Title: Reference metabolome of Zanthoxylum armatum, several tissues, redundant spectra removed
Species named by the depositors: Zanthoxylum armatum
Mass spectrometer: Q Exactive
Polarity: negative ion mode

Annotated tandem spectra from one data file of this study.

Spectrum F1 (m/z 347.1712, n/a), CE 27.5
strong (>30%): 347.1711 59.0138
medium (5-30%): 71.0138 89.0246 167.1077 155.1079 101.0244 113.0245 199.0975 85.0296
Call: Fragment formulas: 71.0138 C3H3O2-, 59.0138 C2H3O2-. The ion is C16H27O8-.

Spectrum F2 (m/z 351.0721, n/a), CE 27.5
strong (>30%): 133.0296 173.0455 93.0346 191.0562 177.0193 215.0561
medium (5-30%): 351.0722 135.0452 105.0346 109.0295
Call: Peaks explained: 173.0455 C7H9O5-, 133.0296 C8H5O2-. The ion is C16H15O9-.

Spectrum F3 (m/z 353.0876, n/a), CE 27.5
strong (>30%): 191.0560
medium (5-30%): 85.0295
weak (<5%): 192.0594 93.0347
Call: Assigned ions: 191.0560 C7H11O6-, 93.0347 C6H5O-, 85.0295 C4H5O2-. Chlorogenic Acid, C16H18O9, [M-H]-, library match (level 2). SMILES O=C(C=Cc1ccc(O)c(O)c1)OC1CC(O)(C(=O)O)CC(O)C1O Could also be 1-Caffeoylquinic acid (O=C(C=Cc1ccc(O)c(O)c1)OC1(C(=O)O)CC(O)C(O)C(O)C1). Belongs to Organooxygen compounds.

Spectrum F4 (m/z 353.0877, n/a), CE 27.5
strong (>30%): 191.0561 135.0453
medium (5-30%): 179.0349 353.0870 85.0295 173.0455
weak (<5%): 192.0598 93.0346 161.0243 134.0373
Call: Neutral losses: C9H6O3 (a caffeoyl unit) to 191.0561. Diagnostic: 191.0561 quinate. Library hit: Chlorogenic Acid; C16H18O9; [M-H]-; O=C(C=Cc1ccc(O)c(O)c1)OC1CC(O)(C(=O)O)CC(O)C1O. The spectrum does not separate it from Cryptochlorogenic acid (O=C(C=Cc1ccc(O)c(O)c1)OC1C(O)CC(O)(C(=O)O)CC1O). Compound class: Organic oxygen compounds / Organooxygen compounds.

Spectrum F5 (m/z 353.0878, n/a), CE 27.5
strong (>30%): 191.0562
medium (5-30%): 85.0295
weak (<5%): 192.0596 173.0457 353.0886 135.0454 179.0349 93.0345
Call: The precursor loses C9H6O3 (a caffeoyl unit) to 191.0562. Diagnostic: 191.0562 quinate, 179.0349 caffeate. Putatively Chlorogenic Acid (C16H18O9, [M-H]-): O=C(C=Cc1ccc(O)c(O)c1)OC1CC(O)(C(=O)O)CC(O)C1O Alternative with the same formula: 1-Caffeoylquinic acid (O=C(C=Cc1ccc(O)c(O)c1)OC1(C(=O)O)CC(O)C(O)C(O)C1). Compound class: Organic oxygen compounds / Organooxygen compounds.

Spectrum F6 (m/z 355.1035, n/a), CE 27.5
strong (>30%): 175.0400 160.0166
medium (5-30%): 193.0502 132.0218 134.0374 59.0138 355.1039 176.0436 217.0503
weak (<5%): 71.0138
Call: Fragment formulas: 193.0502 C10H9O4-, 175.0400 C10H7O3-, 59.0138 C2H3O2-. Ion C16H19O9-, likely [M-H]- of C16H20O9; structure open.
Possible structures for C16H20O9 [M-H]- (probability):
- COc1cc(C=CC(=O)OC2C(O)OC(CO)C(O)C2O)ccc1O 47%
- HY-N2723, COc1cc(C=CC(=O)OCC2OC(O)C(O)C(O)C2O)ccc1O 4%
- Feruloyl Hexoside, COc1cc(C=CC(=O)OC2OC(CO)C(O)C(O)C2O)ccc1O 4%
- something else 45%

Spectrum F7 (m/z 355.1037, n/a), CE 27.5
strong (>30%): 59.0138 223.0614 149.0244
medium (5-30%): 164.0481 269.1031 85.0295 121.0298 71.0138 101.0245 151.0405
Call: Assigned ions: 269.1031 C13H17O6-, 223.0614 C11H11O5-, 149.0244 C8H5O3-, 59.0138 C2H3O2-. Ion C16H19O9-, likely [M-H]- of C16H20O9; structure open.

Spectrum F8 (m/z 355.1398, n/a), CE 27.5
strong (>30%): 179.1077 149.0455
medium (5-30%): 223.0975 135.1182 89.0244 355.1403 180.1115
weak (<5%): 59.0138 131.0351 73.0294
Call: Fragments: 223.0975 C12H15O4-, 179.1077 C11H15O2-, 149.0455 C5H9O5-, 135.1182 C10H15-. Ion C17H23O8-, likely [M-H]- of C17H24O8; structure open.

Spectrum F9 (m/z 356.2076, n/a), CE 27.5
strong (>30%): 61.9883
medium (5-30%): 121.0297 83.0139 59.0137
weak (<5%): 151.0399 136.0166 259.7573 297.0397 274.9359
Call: Peaks explained: 151.0399 C8H7O3-, 121.0297 C7H5O2-, 83.0139 C4H3O2-, 59.0137 C2H3O2-. The ion is C18H30NO6-.

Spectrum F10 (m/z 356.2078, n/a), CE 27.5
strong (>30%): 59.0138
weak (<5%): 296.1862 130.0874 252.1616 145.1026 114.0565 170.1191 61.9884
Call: Peaks explained: 130.0874 C6H12NO2-, 59.0138 C2H3O2-. The ion is C18H30NO6-.
Possible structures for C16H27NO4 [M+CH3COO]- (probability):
- CC(O)C=CC=CC(O)CCC=CC(=O)NCC(C)(C)O 6%
- CC(O)C(O)C=CC=CCCC=CC(=O)NCC(C)(C)O 4%
- something else 90%

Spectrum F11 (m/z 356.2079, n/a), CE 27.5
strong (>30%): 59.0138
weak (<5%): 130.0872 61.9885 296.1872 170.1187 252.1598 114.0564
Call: Fragments: 130.0872 C6H12NO2-, 59.0138 C2H3O2-. The ion is C18H30NO6-.

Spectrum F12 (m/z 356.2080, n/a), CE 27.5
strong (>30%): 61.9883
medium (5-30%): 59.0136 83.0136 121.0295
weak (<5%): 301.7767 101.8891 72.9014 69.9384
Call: Fragments: 83.0136 C4H3O2-, 59.0136 C2H3O2-. The ion is C18H30NO6-.

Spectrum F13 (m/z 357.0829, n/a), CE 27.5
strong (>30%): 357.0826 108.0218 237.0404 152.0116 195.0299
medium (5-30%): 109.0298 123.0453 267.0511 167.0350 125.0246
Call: Fragments: 237.0404 C11H9O6-, 195.0299 C9H7O5-, 123.0453 C7H7O2-, 109.0298 C6H5O2-. Ion C15H17O10-, likely [M-H]- of C15H18O10; structure open.

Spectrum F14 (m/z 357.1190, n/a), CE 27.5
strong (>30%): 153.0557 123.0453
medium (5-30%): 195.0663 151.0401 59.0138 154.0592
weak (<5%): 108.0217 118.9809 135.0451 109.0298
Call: Assigned ions: 153.0557 C8H9O3-, 123.0453 C7H7O2-. Ion C16H21O9-, likely [M-H]- of C16H22O9; structure open. Likely class: Organooxygen compounds.

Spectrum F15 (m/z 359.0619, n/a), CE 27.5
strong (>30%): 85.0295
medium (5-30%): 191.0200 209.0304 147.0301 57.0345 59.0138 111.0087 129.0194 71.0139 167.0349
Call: Ion C14H15O11-, likely [M-H]- of C14H16O11; structure open. Likely class: Organooxygen compounds.
Possible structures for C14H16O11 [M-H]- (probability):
- COc1cc(C(=O)OC(C(=O)O)C(O)C(O)C(O)C(=O)O)ccc1O (in silico) 19%
- something else 81%

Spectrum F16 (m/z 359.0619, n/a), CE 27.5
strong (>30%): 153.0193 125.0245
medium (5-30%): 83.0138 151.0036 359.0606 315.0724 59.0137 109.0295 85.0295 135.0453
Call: Fragment formulas: 153.0193 C7H5O4-, 125.0245 C6H5O3-, 83.0138 C4H3O2-. Ion C14H15O11-, likely [M-H]- of C14H16O11; structure open. Likely class: Organooxygen compounds.
Possible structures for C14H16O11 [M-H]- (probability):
- O=C(O)C(=O)c1c(O)cc(OC2OC(CO)C(O)C(O)C2O)cc1O (in silico) 9%
- O=C(O)C(=O)c1c(O)cc(O)cc1OC1OC(CO)C(O)C(O)C1O (in silico) 4%
- something else 87%

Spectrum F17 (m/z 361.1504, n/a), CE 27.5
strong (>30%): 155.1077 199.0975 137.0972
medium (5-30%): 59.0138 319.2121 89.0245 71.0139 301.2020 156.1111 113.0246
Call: Main product ions: 199.0975 C10H15O4-, 155.1077 C9H15O2-, 137.0972 C9H13O-, 59.0138 C2H3O2-. Ion C16H25O9-, likely [M-H]- of C16H26O9; structure open.
Possible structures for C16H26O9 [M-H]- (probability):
- CC(=CCCC(C)CC(=O)O)C(=O)OC1OC(CO)C(O)C(O)C1O (in silico) 7%
- CC(CC=CCC(C)C(=O)OC1OC(CO)C(O)C(O)C1O)C(=O)O (in silico) 3%
- something else 90%

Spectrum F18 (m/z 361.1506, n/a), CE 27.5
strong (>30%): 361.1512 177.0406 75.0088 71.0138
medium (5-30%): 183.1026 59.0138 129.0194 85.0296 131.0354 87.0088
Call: The ion is C16H25O9-.

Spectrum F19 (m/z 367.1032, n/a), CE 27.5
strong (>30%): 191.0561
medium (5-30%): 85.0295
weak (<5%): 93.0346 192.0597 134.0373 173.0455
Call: 3-O-Feruloylquinic acid, C17H20O9, [M-H]-, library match (level 2). SMILES O=C(O)C1(O)CC(O)C(O)C(OC(=O)C=Cc2ccc(O)c(OC)c2)C1 Ambiguous: 4-Feruloylquinic acid (COc1cc(C=CC(=O)OC2C(O)CC(O)(C(=O)O)CC2O)ccc1O) fits too. Class: Organic oxygen compounds / Organooxygen compounds.

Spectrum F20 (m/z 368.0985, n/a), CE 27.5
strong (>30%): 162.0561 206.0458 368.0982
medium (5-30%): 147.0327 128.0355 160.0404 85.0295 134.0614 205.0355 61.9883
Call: Fragment formulas: 206.0458 C10H8NO4-, 162.0561 C9H8NO2-, 160.0404 C9H6NO2-, 134.0614 C8H8NO-, 128.0355 C5H6NO3-, 85.0295 C4H5O2-. Ion C16H18NO9-, likely [M-H]- of C16H19NO9; structure open.

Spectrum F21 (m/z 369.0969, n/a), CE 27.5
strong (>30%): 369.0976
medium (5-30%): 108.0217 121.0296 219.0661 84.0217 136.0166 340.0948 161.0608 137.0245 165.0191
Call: Peaks explained: 219.0661 C12H11O4-, 161.0608 C10H9O2-, 137.0245 C7H5O3-, 121.0296 C7H5O2-. Ion C20H17O7-, likely [M-H]- of C20H18O7; structure open.
Possible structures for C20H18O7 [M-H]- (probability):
- Episesaminol, Oc1cc2c(cc1C1OCC3C(c4ccc5c(c4)OCO5)OCC13)OCO2 7%
- 4-Hydroxysesamin, OC1OC(c2ccc3c(c2)OCO3)C2COC(c3ccc4c(c3)OCO4)C12 4%
- Oc1cc2c(cc1CC1COC3Oc4cc5c(cc4CC13)OCO5)OCO2 3%
- something else 86%

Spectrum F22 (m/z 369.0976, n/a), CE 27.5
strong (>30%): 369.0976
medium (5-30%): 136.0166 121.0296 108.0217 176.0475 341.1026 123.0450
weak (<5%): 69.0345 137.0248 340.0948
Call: Fragments: 123.0450 C7H7O2-, 121.0296 C7H5O2-, 69.0345 C4H5O-. Ion C20H17O7-, likely [M-H]- of C20H18O7; structure open.
Possible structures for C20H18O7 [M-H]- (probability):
- Episesaminol, Oc1cc2c(cc1C1OCC3C(c4ccc5c(c4)OCO5)OCC13)OCO2 13%
- 4-Hydroxysesamin, OC1OC(c2ccc3c(c2)OCO3)C2COC(c3ccc4c(c3)OCO4)C12 4%
- something else 83%

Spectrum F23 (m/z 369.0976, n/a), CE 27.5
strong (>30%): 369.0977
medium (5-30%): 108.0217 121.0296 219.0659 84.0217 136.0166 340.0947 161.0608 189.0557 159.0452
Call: Assigned ions: 219.0659 C12H11O4-, 161.0608 C10H9O2-, 121.0296 C7H5O2-. Ion C20H17O7-, likely [M-H]- of C20H18O7; structure open.
Possible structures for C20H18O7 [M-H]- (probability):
- Episesaminol, Oc1cc2c(cc1C1OCC3C(c4ccc5c(c4)OCO5)OCC13)OCO2 7%
- 4-Hydroxysesamin, OC1OC(c2ccc3c(c2)OCO3)C2COC(c3ccc4c(c3)OCO4)C12 4%
- Oc1cc2c(cc1CC1COC3Oc4cc5c(cc4CC13)OCO5)OCO2 3%
- something else 86%

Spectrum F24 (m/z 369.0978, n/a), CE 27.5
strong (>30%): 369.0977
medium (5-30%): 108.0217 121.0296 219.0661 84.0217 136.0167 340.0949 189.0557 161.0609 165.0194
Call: Peaks explained: 219.0661 C12H11O4-, 189.0557 C11H9O3-, 161.0609 C10H9O2-, 121.0296 C7H5O2-. Ion C20H17O7-, likely [M-H]- of C20H18O7; structure open.
Possible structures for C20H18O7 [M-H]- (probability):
- Episesaminol, Oc1cc2c(cc1C1OCC3C(c4ccc5c(c4)OCO5)OCC13)OCO2 7%
- 4-Hydroxysesamin, OC1OC(c2ccc3c(c2)OCO3)C2COC(c3ccc4c(c3)OCO4)C12 4%
- Oc1cc2c(cc1CC1COC3Oc4cc5c(cc4CC13)OCO5)OCO2 3%
- something else 86%

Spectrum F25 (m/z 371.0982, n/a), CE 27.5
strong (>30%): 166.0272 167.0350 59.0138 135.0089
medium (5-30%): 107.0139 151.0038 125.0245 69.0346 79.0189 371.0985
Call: Fragments: 167.0350 C8H7O4-, 125.0245 C6H5O3-, 79.0189 C5H3O-, 69.0346 C4H5O-, 59.0138 C2H3O2-. Ion C16H19O10-, likely [M-H]- of C16H20O10; structure open. Likely class: Organooxygen compounds.
Possible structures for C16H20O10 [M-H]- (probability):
- COC(=O)c1cc(OC2OC(COC(C)=O)C(O)C(O)C2O)ccc1O (in silico) 13%
- COC(=O)c1cc(O)ccc1OC1OC(COC(C)=O)C(O)C(O)C1O (in silico) 4%
- something else 83%

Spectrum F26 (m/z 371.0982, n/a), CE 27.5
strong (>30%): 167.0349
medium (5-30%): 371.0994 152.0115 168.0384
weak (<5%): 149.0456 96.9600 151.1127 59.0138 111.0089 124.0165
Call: Peaks explained: 167.0349 C8H7O4-, 149.0456 C5H9O5-. Ion C16H19O10-, likely [M-H]- of C16H20O10; structure open. Likely class: Tannins.
Possible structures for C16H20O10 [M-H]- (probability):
- COc1cc(C(=O)O)ccc1OC1OC(COC(C)=O)C(O)C(O)C1O (in silico) 12%
- something else 88%

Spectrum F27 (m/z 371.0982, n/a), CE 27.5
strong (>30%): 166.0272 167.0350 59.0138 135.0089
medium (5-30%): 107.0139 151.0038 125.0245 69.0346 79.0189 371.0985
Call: Fragments: 167.0350 C8H7O4-, 59.0138 C2H3O2-. Ion C16H19O10-, likely [M-H]- of C16H20O10; structure open.
Possible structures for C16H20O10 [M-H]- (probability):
- COC(=O)c1cc(OC2OC(COC(C)=O)C(O)C(O)C2O)ccc1O (in silico) 13%
- COC(=O)c1cc(O)ccc1OC1OC(COC(C)=O)C(O)C(O)C1O (in silico) 4%
- something else 83%

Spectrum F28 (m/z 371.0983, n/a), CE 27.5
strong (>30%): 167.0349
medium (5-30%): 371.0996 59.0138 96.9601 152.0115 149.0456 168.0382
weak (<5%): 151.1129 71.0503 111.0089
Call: Fragments: 167.0349 C8H7O4-, 151.1129 C10H15O-, 149.0456 C5H9O5-, 59.0138 C2H3O2-. Ion C16H19O10-, likely [M-H]- of C16H20O10; structure open.
Possible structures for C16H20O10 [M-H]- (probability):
- COc1cc(C(=O)O)ccc1OC1OC(COC(C)=O)C(O)C(O)C1O (in silico) 12%
- something else 88%

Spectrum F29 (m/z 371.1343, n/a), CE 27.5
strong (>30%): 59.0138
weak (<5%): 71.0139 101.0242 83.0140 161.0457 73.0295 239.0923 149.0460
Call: Fragments: 71.0139 C3H3O2-, 59.0138 C2H3O2-. The ion is C17H23O9-.

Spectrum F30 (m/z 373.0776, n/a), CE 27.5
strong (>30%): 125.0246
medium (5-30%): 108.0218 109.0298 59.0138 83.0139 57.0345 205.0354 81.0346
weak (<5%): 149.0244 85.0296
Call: Assigned ions: 125.0246 C6H5O3-, 109.0298 C6H5O2-. Ion C15H17O11-, likely [M-H]- of C15H18O11; structure open.
Possible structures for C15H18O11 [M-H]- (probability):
- O=C(O)CC(=O)OCC1OC(Oc2cc(O)cc(O)c2)C(O)C(O)C1O (in silico) 13%
- O=C(O)CC(=O)OCC1OC(Oc2ccc(O)cc2O)C(O)C(O)C1O (in silico) 8%
- something else 79%
